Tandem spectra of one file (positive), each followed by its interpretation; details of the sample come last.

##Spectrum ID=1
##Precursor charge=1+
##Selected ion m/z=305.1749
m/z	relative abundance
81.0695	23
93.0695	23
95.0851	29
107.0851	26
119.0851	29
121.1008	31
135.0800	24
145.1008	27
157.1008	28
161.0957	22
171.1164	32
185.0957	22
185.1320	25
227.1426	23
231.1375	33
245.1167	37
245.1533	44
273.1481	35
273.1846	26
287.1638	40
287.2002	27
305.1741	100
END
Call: The ion is C18H25O4+. Confidence 1.00. tR 9.4 min.
Annotated peaks: m/z 81.0695 C6H9+ | m/z 93.0695 C7H9+ | m/z 95.0851 C7H11+ | m/z 107.0851 C8H11+ | m/z 119.0851 C9H11+ | m/z 121.1008 C9H13+ | m/z 135.0800 C9H11O+ | m/z 145.1008 C11H13+ | m/z 157.1008 C12H13+ | m/z 161.0957 C11H13O+ | m/z 171.1164 C13H15+ | m/z 185.0957 C13H13O+ | m/z 185.1320 C14H17+ | m/z 227.1426 C16H19O+ (C2H6O3 lost) | m/z 231.1375 C15H19O2+ (C3H6O2 lost) | m/z 245.1167 C15H17O3+ (C3H8O lost) | m/z 245.1533 C16H21O2+ (C2H4O2 lost) | m/z 273.1481 C17H21O3+ (CH4O lost) | m/z 287.1638 C18H23O3+ (H2O lost) | m/z 305.1741 C18H25O4+ precursor

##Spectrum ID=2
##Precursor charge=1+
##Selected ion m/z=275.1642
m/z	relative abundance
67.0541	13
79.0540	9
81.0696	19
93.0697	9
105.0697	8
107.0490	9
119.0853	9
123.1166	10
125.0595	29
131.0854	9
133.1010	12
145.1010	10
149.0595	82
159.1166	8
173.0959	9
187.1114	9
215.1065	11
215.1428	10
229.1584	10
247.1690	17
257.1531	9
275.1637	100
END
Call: The ion is C17H23O3+. Confidence 1.00. tR 9.4 min.
Annotated peaks: m/z 67.0541 C5H7+ | m/z 79.0540 C6H7+ | m/z 81.0696 C6H9+ | m/z 93.0697 C7H9+ | m/z 105.0697 C8H9+ | m/z 107.0490 C7H7O+ | m/z 119.0853 C9H11+ | m/z 123.1166 C9H15+ | m/z 125.0595 C7H9O2+ | m/z 131.0854 C10H11+ | m/z 133.1010 C10H13+ | m/z 145.1010 C11H13+ | m/z 149.0595 C9H9O2+ | m/z 159.1166 C12H15+ | m/z 173.0959 C12H13O+ | m/z 187.1114 C13H15O+ (C4H8O2 lost) | m/z 215.1065 C14H15O2+ (C3H8O lost) | m/z 215.1428 C15H19O+ (C2H4O2 lost) | m/z 229.1584 C16H21O+ (CH2O2 lost) | m/z 247.1690 C16H23O2+ (CO lost) | m/z 257.1531 C17H21O2+ (H2O lost) | m/z 275.1637 C17H23O3+ precursor

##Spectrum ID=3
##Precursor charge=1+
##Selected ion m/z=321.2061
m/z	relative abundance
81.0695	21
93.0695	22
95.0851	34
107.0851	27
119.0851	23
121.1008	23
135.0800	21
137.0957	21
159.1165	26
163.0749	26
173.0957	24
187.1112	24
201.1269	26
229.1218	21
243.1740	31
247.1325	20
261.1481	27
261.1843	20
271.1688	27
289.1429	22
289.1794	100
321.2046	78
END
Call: The ion is C19H29O4+. Confidence 1.00. tR 9.4 min.
Annotated peaks: m/z 81.0695 C6H9+ | m/z 93.0695 C7H9+ | m/z 95.0851 C7H11+ | m/z 107.0851 C8H11+ | m/z 119.0851 C9H11+ | m/z 121.1008 C9H13+ | m/z 135.0800 C9H11O+ | m/z 137.0957 C9H13O+ | m/z 159.1165 C12H15+ | m/z 163.0749 C10H11O2+ | m/z 173.0957 C12H13O+ | m/z 187.1112 C13H15O+ | m/z 201.1269 C14H17O+ | m/z 243.1740 C17H23O+ (C2H6O3 lost) | m/z 247.1325 C15H19O3+ (C4H10O lost) | m/z 261.1481 C16H21O3+ (C3H8O lost) | m/z 261.1843 C17H25O2+ (C2H4O2 lost) | m/z 271.1688 C18H23O2+ (CH6O2 lost) | m/z 289.1794 C18H25O3+ (CH4O lost) | m/z 321.2046 C19H29O4+ precursor

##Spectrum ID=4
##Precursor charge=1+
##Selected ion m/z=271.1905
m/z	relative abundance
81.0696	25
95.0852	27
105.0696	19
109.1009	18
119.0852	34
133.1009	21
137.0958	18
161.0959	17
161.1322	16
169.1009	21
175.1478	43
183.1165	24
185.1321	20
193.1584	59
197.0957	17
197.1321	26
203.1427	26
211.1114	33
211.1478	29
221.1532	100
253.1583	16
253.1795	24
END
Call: Likely formula C15H26O4 ([M+H]+, ion C15H27O4+). Confidence 0.86. tR 9.4 min.
Annotated peaks: m/z 81.0696 C6H9+ | m/z 95.0852 C7H11+ | m/z 105.0696 C8H9+ | m/z 109.1009 C8H13+ | m/z 119.0852 C9H11+ | m/z 133.1009 C10H13+ | m/z 137.0958 C9H13O+ | m/z 161.1322 C12H17+ | m/z 169.1009 C13H13+ | m/z 175.1478 C13H19+ (C2H8O4 lost) | m/z 183.1165 C14H15+ (CH12O4 lost) | m/z 185.1321 C14H17+ (CH10O4 lost) | m/z 193.1584 C13H21O+ (C2H6O3 lost) | m/z 203.1427 C14H19O+ (CH8O3 lost) | m/z 221.1532 C14H21O2+ (CH6O2 lost) | m/z 253.1795 C15H25O3+ (H2O lost)

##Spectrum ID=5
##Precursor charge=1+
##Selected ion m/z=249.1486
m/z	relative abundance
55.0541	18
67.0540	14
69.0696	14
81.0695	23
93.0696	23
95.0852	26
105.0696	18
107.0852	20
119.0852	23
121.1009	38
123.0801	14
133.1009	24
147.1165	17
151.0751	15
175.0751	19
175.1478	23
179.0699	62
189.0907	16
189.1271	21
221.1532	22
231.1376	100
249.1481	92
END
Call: The ion is C15H21O3+. Confidence 1.00. tR 9.4 min.
Annotated peaks: m/z 55.0541 C4H7+ | m/z 67.0540 C5H7+ | m/z 69.0696 C5H9+ | m/z 81.0695 C6H9+ | m/z 93.0696 C7H9+ | m/z 95.0852 C7H11+ | m/z 105.0696 C8H9+ | m/z 107.0852 C8H11+ | m/z 119.0852 C9H11+ | m/z 121.1009 C9H13+ | m/z 123.0801 C8H11O+ | m/z 133.1009 C10H13+ | m/z 147.1165 C11H15+ | m/z 151.0751 C9H11O2+ (C6H10O lost) | m/z 175.0751 C11H11O2+ (C4H10O lost) | m/z 175.1478 C13H19+ (C2H2O3 lost) | m/z 179.0699 C10H11O3+ (C5H10 lost) | m/z 189.0907 C12H13O2+ (C3H8O lost) | m/z 189.1271 C13H17O+ (C2H4O2 lost) | m/z 221.1532 C14H21O2+ (CO lost) | m/z 231.1376 C15H19O2+ (H2O lost) | m/z 249.1481 C15H21O3+ precursor

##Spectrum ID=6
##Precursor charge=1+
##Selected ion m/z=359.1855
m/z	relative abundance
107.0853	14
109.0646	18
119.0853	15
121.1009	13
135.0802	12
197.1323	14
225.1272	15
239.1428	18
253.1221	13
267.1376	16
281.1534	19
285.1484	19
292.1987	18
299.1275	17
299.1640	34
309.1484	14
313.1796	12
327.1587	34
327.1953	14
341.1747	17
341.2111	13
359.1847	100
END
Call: The ion is C21H27O5+. Confidence 1.00. tR 9.4 min.
Annotated peaks: m/z 107.0853 C8H11+ | m/z 109.0646 C7H9O+ | m/z 119.0853 C9H11+ | m/z 121.1009 C9H13+ | m/z 135.0802 C9H11O+ | m/z 197.1323 C15H17+ | m/z 225.1272 C16H17O+ | m/z 239.1428 C17H19O+ | m/z 253.1221 C17H17O2+ | m/z 267.1376 C18H19O2+ (C3H8O3 lost) | m/z 281.1534 C19H21O2+ (C2H6O3 lost) | m/z 285.1484 C18H21O3+ (C3H6O2 lost) | m/z 299.1275 C18H19O4+ (C3H8O lost) | m/z 299.1640 C19H23O3+ (C2H4O2 lost) | m/z 309.1484 C20H21O3+ (CH6O2 lost) | m/z 313.1796 C20H25O3+ (CH2O2 lost) | m/z 327.1587 C20H23O4+ (CH4O lost) | m/z 341.1747 C21H25O4+ (H2O lost) | m/z 359.1847 C21H27O5+ precursor

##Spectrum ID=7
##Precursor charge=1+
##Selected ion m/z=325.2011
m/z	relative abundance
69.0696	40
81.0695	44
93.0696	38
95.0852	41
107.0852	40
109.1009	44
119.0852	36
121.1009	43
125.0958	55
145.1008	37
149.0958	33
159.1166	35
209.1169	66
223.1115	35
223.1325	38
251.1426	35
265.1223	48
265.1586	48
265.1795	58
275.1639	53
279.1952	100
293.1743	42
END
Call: Ion formula probably C18H29O5+. Confidence 0.84. tR 9.4 min.
Annotated peaks: m/z 69.0696 C5H9+ | m/z 81.0695 C6H9+ | m/z 93.0696 C7H9+ | m/z 95.0852 C7H11+ | m/z 107.0852 C8H11+ | m/z 109.1009 C8H13+ | m/z 119.0852 C9H11+ | m/z 121.1009 C9H13+ | m/z 125.0958 C8H13O+ | m/z 145.1008 C11H13+ | m/z 149.0958 C10H13O+ | m/z 159.1166 C12H15+ | m/z 209.1169 C12H17O3+ | m/z 223.1115 C16H15O+ | m/z 223.1325 C13H19O3+ | m/z 265.1795 C16H25O3+ (C2H4O2 lost) | m/z 275.1639 C17H23O3+ (CH6O2 lost) | m/z 279.1952 C17H27O3+ (CH2O2 lost) | m/z 293.1743 C17H25O4+ (CH4O lost)

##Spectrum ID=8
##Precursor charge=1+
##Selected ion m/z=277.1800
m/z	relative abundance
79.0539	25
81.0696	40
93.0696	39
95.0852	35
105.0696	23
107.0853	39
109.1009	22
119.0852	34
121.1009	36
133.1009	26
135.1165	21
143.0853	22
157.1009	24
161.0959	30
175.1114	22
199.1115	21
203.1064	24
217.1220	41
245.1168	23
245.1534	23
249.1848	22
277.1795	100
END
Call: The ion is C17H25O3+. Confidence 0.99. tR 9.4 min.
Annotated peaks: m/z 79.0539 C6H7+ | m/z 81.0696 C6H9+ | m/z 93.0696 C7H9+ | m/z 95.0852 C7H11+ | m/z 105.0696 C8H9+ | m/z 107.0853 C8H11+ | m/z 109.1009 C8H13+ | m/z 119.0852 C9H11+ | m/z 121.1009 C9H13+ | m/z 133.1009 C10H13+ | m/z 135.1165 C10H15+ | m/z 143.0853 C11H11+ | m/z 157.1009 C12H13+ | m/z 161.0959 C11H13O+ | m/z 175.1114 C12H15O+ | m/z 199.1115 C14H15O+ (C3H10O2 lost) | m/z 203.1064 C13H15O2+ (C4H10O lost) | m/z 217.1220 C14H17O2+ (C3H8O lost) | m/z 245.1534 C16H21O2+ (CH4O lost) | m/z 249.1848 C16H25O2+ (CO lost) | m/z 277.1795 C17H25O3+ precursor

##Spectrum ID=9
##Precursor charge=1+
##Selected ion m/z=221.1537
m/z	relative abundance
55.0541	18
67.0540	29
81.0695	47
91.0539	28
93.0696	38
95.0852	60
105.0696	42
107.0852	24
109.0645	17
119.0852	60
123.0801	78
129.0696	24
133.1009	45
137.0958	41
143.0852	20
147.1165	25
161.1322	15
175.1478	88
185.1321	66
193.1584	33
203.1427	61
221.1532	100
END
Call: The ion is C14H21O2+. Confidence 1.00. tR 9.4 min.
Annotated peaks: m/z 55.0541 C4H7+ | m/z 67.0540 C5H7+ | m/z 81.0695 C6H9+ | m/z 91.0539 C7H7+ | m/z 93.0696 C7H9+ | m/z 95.0852 C7H11+ | m/z 105.0696 C8H9+ | m/z 107.0852 C8H11+ | m/z 109.0645 C7H9O+ | m/z 119.0852 C9H11+ | m/z 123.0801 C8H11O+ (C6H10O lost) | m/z 133.1009 C10H13+ (C4H8O2 lost) | m/z 137.0958 C9H13O+ (C5H8O lost) | m/z 143.0852 C11H11+ (C3H10O2 lost) | m/z 147.1165 C11H15+ (C3H6O2 lost) | m/z 161.1322 C12H17+ (C2H4O2 lost) | m/z 175.1478 C13H19+ (CH2O2 lost) | m/z 185.1321 C14H17+ (2 H2O lost) | m/z 193.1584 C13H21O+ (CO lost) | m/z 203.1427 C14H19O+ (H2O lost) | m/z 221.1532 C14H21O2+ precursor

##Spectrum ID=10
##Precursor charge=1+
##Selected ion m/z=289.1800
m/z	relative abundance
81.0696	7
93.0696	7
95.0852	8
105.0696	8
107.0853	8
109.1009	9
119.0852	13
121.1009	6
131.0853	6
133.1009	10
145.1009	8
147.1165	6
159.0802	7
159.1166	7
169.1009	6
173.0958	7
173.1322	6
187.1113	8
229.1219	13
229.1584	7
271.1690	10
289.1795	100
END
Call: The ion is C18H25O3+. Confidence 0.99. tR 9.4 min.
Annotated peaks: m/z 81.0696 C6H9+ | m/z 93.0696 C7H9+ | m/z 95.0852 C7H11+ | m/z 105.0696 C8H9+ | m/z 107.0853 C8H11+ | m/z 109.1009 C8H13+ | m/z 119.0852 C9H11+ | m/z 121.1009 C9H13+ | m/z 131.0853 C10H11+ | m/z 133.1009 C10H13+ | m/z 145.1009 C11H13+ | m/z 147.1165 C11H15+ | m/z 159.0802 C11H11O+ | m/z 159.1166 C12H15+ | m/z 169.1009 C13H13+ | m/z 173.0958 C12H13O+ | m/z 173.1322 C13H17+ | m/z 187.1113 C13H15O+ | m/z 229.1219 C15H17O2+ (C3H8O lost) | m/z 229.1584 C16H21O+ (C2H4O2 lost) | m/z 271.1690 C18H23O2+ (H2O lost) | m/z 289.1795 C18H25O3+ precursor

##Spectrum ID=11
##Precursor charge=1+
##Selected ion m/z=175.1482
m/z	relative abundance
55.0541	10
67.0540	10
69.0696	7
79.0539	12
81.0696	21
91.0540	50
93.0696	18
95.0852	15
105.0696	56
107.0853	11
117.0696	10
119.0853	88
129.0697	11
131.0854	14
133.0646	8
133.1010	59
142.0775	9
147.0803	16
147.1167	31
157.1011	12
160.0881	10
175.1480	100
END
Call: The ion is C13H19+. Confidence 0.99. tR 9.4 min.
Annotated peaks: m/z 55.0541 C4H7+ | m/z 67.0540 C5H7+ | m/z 69.0696 C5H9+ | m/z 79.0539 C6H7+ (C7H12 lost) | m/z 81.0696 C6H9+ (C7H10 lost) | m/z 91.0540 C7H7+ (C6H12 lost) | m/z 93.0696 C7H9+ (C6H10 lost) | m/z 95.0852 C7H11+ (C6H8 lost) | m/z 105.0696 C8H9+ (C5H10 lost) | m/z 107.0853 C8H11+ (C5H8 lost) | m/z 117.0696 C9H9+ (C4H10 lost) | m/z 119.0853 C9H11+ (C4H8 lost) | m/z 131.0854 C10H11+ (C3H8 lost) | m/z 133.1010 C10H13+ (C3H6 lost) | m/z 147.1167 C11H15+ (C2H4 lost) | m/z 175.1480 C13H19+ precursor

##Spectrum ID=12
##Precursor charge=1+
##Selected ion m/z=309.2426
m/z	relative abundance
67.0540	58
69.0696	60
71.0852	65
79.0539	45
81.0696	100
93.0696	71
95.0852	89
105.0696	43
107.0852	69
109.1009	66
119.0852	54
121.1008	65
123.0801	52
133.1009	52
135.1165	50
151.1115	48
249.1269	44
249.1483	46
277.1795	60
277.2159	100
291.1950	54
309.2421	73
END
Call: The ion is C19H33O3+. Confidence 0.92. tR 9.5 min.
Annotated peaks: m/z 67.0540 C5H7+ | m/z 69.0696 C5H9+ | m/z 71.0852 C5H11+ | m/z 79.0539 C6H7+ | m/z 81.0696 C6H9+ | m/z 93.0696 C7H9+ | m/z 95.0852 C7H11+ | m/z 105.0696 C8H9+ | m/z 107.0852 C8H11+ | m/z 109.1009 C8H13+ | m/z 119.0852 C9H11+ | m/z 121.1008 C9H13+ | m/z 123.0801 C8H11O+ | m/z 133.1009 C10H13+ | m/z 135.1165 C10H15+ | m/z 151.1115 C10H15O+ | m/z 277.2159 C18H29O2+ (CH4O lost) | m/z 309.2421 C19H33O3+ precursor

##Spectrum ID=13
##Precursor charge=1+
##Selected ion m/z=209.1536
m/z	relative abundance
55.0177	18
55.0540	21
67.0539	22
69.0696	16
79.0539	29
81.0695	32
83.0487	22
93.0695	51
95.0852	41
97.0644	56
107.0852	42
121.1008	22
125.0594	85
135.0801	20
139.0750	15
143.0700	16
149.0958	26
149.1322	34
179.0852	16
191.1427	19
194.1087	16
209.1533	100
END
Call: The ion is C13H21O2+. Confidence 1.00. tR 9.5 min.
Annotated peaks: m/z 55.0177 C3H3O+ | m/z 55.0540 C4H7+ | m/z 67.0539 C5H7+ | m/z 69.0696 C5H9+ | m/z 79.0539 C6H7+ | m/z 81.0695 C6H9+ | m/z 83.0487 C5H7O+ | m/z 93.0695 C7H9+ | m/z 95.0852 C7H11+ | m/z 97.0644 C6H9O+ | m/z 107.0852 C8H11+ | m/z 121.1008 C9H13+ (C4H8O2 lost) | m/z 125.0594 C7H9O2+ (C6H12 lost) | m/z 135.0801 C9H11O+ (C4H10O lost) | m/z 139.0750 C8H11O2+ (C5H10 lost) | m/z 149.0958 C10H13O+ (C3H8O lost) | m/z 149.1322 C11H17+ (C2H4O2 lost) | m/z 191.1427 C13H19O+ (H2O lost) | m/z 209.1533 C13H21O2+ precursor

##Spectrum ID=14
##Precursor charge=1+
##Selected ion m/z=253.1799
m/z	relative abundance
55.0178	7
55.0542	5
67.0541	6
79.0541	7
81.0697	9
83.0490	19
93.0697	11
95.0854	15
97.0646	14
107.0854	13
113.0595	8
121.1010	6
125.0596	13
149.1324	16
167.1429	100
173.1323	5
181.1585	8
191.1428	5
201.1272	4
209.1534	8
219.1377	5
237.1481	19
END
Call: The ion is C15H25O3+. Confidence 0.99. tR 9.4 min.
Annotated peaks: m/z 55.0178 C3H3O+ | m/z 55.0542 C4H7+ | m/z 67.0541 C5H7+ | m/z 79.0541 C6H7+ | m/z 81.0697 C6H9+ | m/z 83.0490 C5H7O+ | m/z 93.0697 C7H9+ | m/z 95.0854 C7H11+ | m/z 97.0646 C6H9O+ | m/z 107.0854 C8H11+ | m/z 113.0595 C6H9O2+ | m/z 121.1010 C9H13+ | m/z 125.0596 C7H9O2+ | m/z 149.1324 C11H17+ | m/z 167.1429 C11H19O+ (C4H6O2 lost) | m/z 173.1323 C13H17+ (C2H8O3 lost) | m/z 181.1585 C12H21O+ (C3H4O2 lost) | m/z 191.1428 C13H19O+ (C2H6O2 lost) | m/z 201.1272 C14H17O+ (CH8O2 lost) | m/z 209.1534 C13H21O2+ (C2H4O lost) | m/z 219.1377 C14H19O2+ (CH6O lost) | m/z 237.1481 C14H21O3+ (CH4 lost)

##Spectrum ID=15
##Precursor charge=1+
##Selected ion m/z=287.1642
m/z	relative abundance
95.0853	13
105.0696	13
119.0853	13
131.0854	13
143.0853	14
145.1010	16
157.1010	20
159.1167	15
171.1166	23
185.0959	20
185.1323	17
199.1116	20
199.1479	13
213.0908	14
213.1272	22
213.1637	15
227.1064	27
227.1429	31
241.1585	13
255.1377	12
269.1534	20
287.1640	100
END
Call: The ion is C18H23O3+. Confidence 1.00. tR 9.4 min.
Annotated peaks: m/z 95.0853 C7H11+ | m/z 105.0696 C8H9+ | m/z 119.0853 C9H11+ | m/z 131.0854 C10H11+ | m/z 143.0853 C11H11+ | m/z 145.1010 C11H13+ | m/z 157.1010 C12H13+ | m/z 159.1167 C12H15+ | m/z 171.1166 C13H15+ | m/z 185.0959 C13H13O+ | m/z 185.1323 C14H17+ | m/z 199.1116 C14H15O+ (C4H8O2 lost) | m/z 199.1479 C15H19+ (C3H4O3 lost) | m/z 213.0908 C14H13O2+ (C4H10O lost) | m/z 213.1272 C15H17O+ (C3H6O2 lost) | m/z 213.1637 C16H21+ (C2H2O3 lost) | m/z 227.1064 C15H15O2+ (C3H8O lost) | m/z 227.1429 C16H19O+ (C2H4O2 lost) | m/z 241.1585 C17H21O+ (CH2O2 lost) | m/z 255.1377 C17H19O2+ (CH4O lost) | m/z 269.1534 C18H21O2+ (H2O lost) | m/z 287.1640 C18H23O3+ precursor

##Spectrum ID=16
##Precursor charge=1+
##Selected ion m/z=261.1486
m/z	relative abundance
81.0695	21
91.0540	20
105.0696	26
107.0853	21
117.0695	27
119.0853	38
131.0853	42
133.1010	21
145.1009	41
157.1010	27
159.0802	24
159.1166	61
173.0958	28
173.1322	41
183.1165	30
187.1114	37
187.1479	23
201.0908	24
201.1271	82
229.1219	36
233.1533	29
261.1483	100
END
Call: The ion is C16H21O3+. Confidence 1.00. tR 9.4 min.
Annotated peaks: m/z 81.0695 C6H9+ | m/z 91.0540 C7H7+ | m/z 105.0696 C8H9+ | m/z 107.0853 C8H11+ | m/z 117.0695 C9H9+ | m/z 119.0853 C9H11+ | m/z 131.0853 C10H11+ | m/z 133.1010 C10H13+ | m/z 145.1009 C11H13+ | m/z 157.1010 C12H13+ | m/z 159.0802 C11H11O+ | m/z 159.1166 C12H15+ | m/z 173.0958 C12H13O+ (C4H8O2 lost) | m/z 173.1322 C13H17+ (C3H4O3 lost) | m/z 183.1165 C14H15+ (C2H6O3 lost) | m/z 187.1114 C13H15O+ (C3H6O2 lost) | m/z 187.1479 C14H19+ (C2H2O3 lost) | m/z 201.0908 C13H13O2+ (C3H8O lost) | m/z 201.1271 C14H17O+ (C2H4O2 lost) | m/z 229.1219 C15H17O2+ (CH4O lost) | m/z 233.1533 C15H21O2+ (CO lost) | m/z 261.1483 C16H21O3+ precursor

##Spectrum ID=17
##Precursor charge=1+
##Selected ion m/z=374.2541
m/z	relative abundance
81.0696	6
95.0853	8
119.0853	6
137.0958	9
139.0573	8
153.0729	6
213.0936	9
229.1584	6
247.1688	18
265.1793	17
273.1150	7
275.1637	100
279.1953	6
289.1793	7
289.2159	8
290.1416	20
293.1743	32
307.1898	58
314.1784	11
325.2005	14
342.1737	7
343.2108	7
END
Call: Likely formula C19H32O6 ([M+NH4]+, ion C19H36NO6+). Confidence 0.99. tR 9.4 min.
Annotated peaks: m/z 81.0696 C6H9+ | m/z 95.0853 C7H11+ | m/z 119.0853 C9H11+ | m/z 137.0958 C9H13O+ | m/z 229.1584 C16H21O+ | m/z 247.1688 C16H23O2+ | m/z 265.1793 C16H25O3+ | m/z 275.1637 C17H23O3+ (C2H13NO3 lost) | m/z 279.1953 C17H27O3+ (C2H9NO3 lost) | m/z 289.1793 C18H25O3+ (CH11NO3 lost) | m/z 293.1743 C17H25O4+ (C2H11NO2 lost) | m/z 307.1898 C18H27O4+ (CH9NO2 lost) | m/z 325.2005 C18H29O5+ (CH7NO lost) | m/z 343.2108 C18H31O6+ (CH5N lost)

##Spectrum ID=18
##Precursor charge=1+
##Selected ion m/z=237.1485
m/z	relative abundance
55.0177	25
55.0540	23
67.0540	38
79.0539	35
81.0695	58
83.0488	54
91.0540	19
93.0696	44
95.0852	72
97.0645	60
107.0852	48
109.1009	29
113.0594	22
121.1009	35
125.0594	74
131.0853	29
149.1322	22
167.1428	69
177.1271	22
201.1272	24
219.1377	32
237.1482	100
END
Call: The ion is C14H21O3+. Possibly formed in the source. Confidence 1.00. tR 9.5 min.
Annotated peaks: m/z 55.0177 C3H3O+ | m/z 55.0540 C4H7+ | m/z 67.0540 C5H7+ | m/z 79.0539 C6H7+ | m/z 81.0695 C6H9+ | m/z 83.0488 C5H7O+ | m/z 91.0540 C7H7+ | m/z 93.0696 C7H9+ | m/z 95.0852 C7H11+ | m/z 97.0645 C6H9O+ | m/z 107.0852 C8H11+ | m/z 109.1009 C8H13+ | m/z 113.0594 C6H9O2+ | m/z 121.1009 C9H13+ | m/z 125.0594 C7H9O2+ | m/z 131.0853 C10H11+ | m/z 149.1322 C11H17+ (C3H4O3 lost) | m/z 167.1428 C11H19O+ (C3H2O2 lost) | m/z 177.1271 C12H17O+ (C2H4O2 lost) | m/z 201.1272 C14H17O+ (2 H2O lost) | m/z 219.1377 C14H19O2+ (H2O lost) | m/z 237.1482 C14H21O3+ precursor

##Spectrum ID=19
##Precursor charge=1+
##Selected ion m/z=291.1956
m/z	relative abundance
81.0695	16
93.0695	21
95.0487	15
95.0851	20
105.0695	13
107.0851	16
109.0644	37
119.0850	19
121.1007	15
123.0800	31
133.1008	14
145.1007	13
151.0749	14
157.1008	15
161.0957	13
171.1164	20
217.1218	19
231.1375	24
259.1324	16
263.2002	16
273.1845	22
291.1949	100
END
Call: The ion is C18H27O3+. Confidence 0.99. tR 9.4 min.
Annotated peaks: m/z 81.0695 C6H9+ | m/z 93.0695 C7H9+ | m/z 95.0487 C6H7O+ | m/z 95.0851 C7H11+ | m/z 105.0695 C8H9+ | m/z 107.0851 C8H11+ | m/z 109.0644 C7H9O+ | m/z 119.0850 C9H11+ | m/z 121.1007 C9H13+ | m/z 123.0800 C8H11O+ | m/z 133.1008 C10H13+ | m/z 145.1007 C11H13+ | m/z 151.0749 C9H11O2+ | m/z 157.1008 C12H13+ | m/z 161.0957 C11H13O+ | m/z 171.1164 C13H15+ | m/z 217.1218 C14H17O2+ (C4H10O lost) | m/z 231.1375 C15H19O2+ (C3H8O lost) | m/z 263.2002 C17H27O2+ (CO lost) | m/z 273.1845 C18H25O2+ (H2O lost) | m/z 291.1949 C18H27O3+ precursor

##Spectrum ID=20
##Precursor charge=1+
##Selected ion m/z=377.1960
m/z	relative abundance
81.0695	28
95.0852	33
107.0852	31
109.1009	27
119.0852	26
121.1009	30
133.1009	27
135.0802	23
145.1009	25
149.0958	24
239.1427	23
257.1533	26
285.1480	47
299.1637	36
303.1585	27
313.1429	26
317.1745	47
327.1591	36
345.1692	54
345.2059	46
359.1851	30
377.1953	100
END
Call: The ion is C21H29O6+. Confidence 1.00. tR 9.4 min.
Annotated peaks: m/z 81.0695 C6H9+ | m/z 95.0852 C7H11+ | m/z 107.0852 C8H11+ | m/z 109.1009 C8H13+ | m/z 119.0852 C9H11+ | m/z 121.1009 C9H13+ | m/z 133.1009 C10H13+ | m/z 135.0802 C9H11O+ | m/z 145.1009 C11H13+ | m/z 149.0958 C10H13O+ | m/z 239.1427 C17H19O+ | m/z 257.1533 C17H21O2+ | m/z 285.1480 C18H21O3+ (C3H8O3 lost) | m/z 299.1637 C19H23O3+ (C2H6O3 lost) | m/z 303.1585 C18H23O4+ (C3H6O2 lost) | m/z 313.1429 C19H21O4+ (C2H8O2 lost) | m/z 317.1745 C19H25O4+ (C2H4O2 lost) | m/z 327.1591 C20H23O4+ (CH6O2 lost) | m/z 345.1692 C20H25O5+ (CH4O lost) | m/z 359.1851 C21H27O5+ (H2O lost) | m/z 377.1953 C21H29O6+ precursor

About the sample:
Mass spectrometer: Orbitrap Fusion Lumos
Method: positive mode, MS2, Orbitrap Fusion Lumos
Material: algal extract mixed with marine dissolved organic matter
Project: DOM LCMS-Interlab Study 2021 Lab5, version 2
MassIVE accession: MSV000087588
